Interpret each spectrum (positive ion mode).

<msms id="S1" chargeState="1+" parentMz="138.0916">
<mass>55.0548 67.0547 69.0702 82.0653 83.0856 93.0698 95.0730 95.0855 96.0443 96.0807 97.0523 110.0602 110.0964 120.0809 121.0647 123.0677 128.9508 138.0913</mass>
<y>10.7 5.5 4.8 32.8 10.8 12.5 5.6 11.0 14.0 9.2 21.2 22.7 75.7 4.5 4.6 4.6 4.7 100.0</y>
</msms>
Composition C8H12NO+; not identified further. Estimated probability 0.98. RT = 2.2 min.
Assigned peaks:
  55.0548 C4H7+ (C4H5NO lost)
  67.0547 C5H7+ (C3H5NO lost)
  69.0702 C5H9+ (C3H3NO lost)
  82.0653 C5H8N+ (C3H4O lost)
  83.0856 C6H11+ (C2HNO lost)
  93.0698 C7H9+ (CH3NO lost)
  95.0855 C7H11+ (HNCO lost)
  96.0443 C5H6NO+ (C3H6 lost)
  96.0807 C6H10N+ (C2H2O lost)
  110.0602 C6H8NO+ (C2H4 lost)
  110.0964 C7H12N+ (CO lost)
  120.0809 C8H10N+ (H2O lost)
  121.0647 C8H9O+ (NH3 lost)
  138.0913 C8H12NO+ precursor

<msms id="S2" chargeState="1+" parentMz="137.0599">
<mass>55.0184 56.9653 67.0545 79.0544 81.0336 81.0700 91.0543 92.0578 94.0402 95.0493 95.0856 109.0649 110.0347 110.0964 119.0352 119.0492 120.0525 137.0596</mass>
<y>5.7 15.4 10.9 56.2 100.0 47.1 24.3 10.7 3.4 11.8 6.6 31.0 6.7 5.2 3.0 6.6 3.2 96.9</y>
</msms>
Composition C8H9O2+; not identified further. Estimated probability 1.00. RT = 2.2 min.
Assigned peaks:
  55.0184 C3H3O+ (C5H6O lost)
  67.0545 C5H7+ (C3H2O2 lost)
  79.0544 C6H7+ (C2H2O2 lost)
  81.0336 C5H5O+ (C3H4O lost)
  81.0700 C6H9+ (C2O2 lost)
  91.0543 C7H7+ (CH2O2 lost)
  95.0493 C6H7O+ (C2H2O lost)
  109.0649 C7H9O+ (CO lost)
  119.0492 C8H7O+ (H2O lost)
  137.0596 C8H9O2+ precursor

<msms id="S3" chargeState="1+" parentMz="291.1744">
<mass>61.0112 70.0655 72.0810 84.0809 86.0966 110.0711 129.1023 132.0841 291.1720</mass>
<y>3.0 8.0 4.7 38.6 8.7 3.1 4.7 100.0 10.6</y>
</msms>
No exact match. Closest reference: Met-Leu, CSCCC(N)C(=O)NC(CC(C)C)C(=O)O ([M+H]+ 263.1424), shifted by +28.0313 (+C2H4). 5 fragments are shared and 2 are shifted. Ion C13H27N2O3S+, neutral C13H26N2O3S. The formula is firmer than the structure. RT = 2.2 min.
Assigned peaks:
  61.0112 C2H5S+
  70.0655 C4H8N+
  84.0809 C5H10N+
  86.0966 C5H12N+
  132.0841 C6H14NS+ (C7H13NO3 lost)
  291.1720 C13H27N2O3S+ precursor

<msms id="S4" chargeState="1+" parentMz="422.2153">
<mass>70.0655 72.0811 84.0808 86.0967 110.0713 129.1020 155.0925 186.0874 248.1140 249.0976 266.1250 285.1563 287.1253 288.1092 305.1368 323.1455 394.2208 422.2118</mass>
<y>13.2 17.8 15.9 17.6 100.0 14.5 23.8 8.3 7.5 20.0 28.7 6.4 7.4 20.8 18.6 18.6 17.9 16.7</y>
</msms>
Composition C18H28N7O5+; not identified further. Estimated probability 0.93. RT = 2.2 min.
Assigned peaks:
  70.0655 C4H8N+
  72.0811 C4H10N+
  84.0808 C5H10N+
  86.0967 C5H12N+
  110.0713 C5H8N3+
  129.1020 C6H13N2O+
  155.0925 C6H11N4O+
  186.0874 C7H12N3O3+
  248.1140 C11H14N5O2+ (C7H14N2O3 lost)
  249.0976 C11H13N4O3+ (C7H15N3O2 lost)
  266.1250 C11H16N5O3+ (C7H12N2O2 lost)
  285.1563 C12H21N4O4+ (C6H7N3O lost)
  287.1253 C13H15N6O2+ (C5H13NO3 lost)
  288.1092 C13H14N5O3+ (C5H14N2O2 lost)
  323.1455 C13H19N6O4+ (C5H9NO lost)
  394.2208 C17H28N7O4+ (CO lost)
  422.2118 C18H28N7O5+ precursor

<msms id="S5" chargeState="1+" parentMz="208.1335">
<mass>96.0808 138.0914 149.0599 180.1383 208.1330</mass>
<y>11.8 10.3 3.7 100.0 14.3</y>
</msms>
Composition C12H18NO2+; not identified further. Estimated probability 0.99. RT = 2.2 min.
Assigned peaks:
  96.0808 C6H10N+ (C6H8O2 lost)
  138.0914 C8H12NO+ (C4H6O lost)
  180.1383 C11H18NO+ (CO lost)
  208.1330 C12H18NO2+ precursor

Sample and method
Source given for the study: environmental samples
Mass spectrometer: Q Exactive
Preparation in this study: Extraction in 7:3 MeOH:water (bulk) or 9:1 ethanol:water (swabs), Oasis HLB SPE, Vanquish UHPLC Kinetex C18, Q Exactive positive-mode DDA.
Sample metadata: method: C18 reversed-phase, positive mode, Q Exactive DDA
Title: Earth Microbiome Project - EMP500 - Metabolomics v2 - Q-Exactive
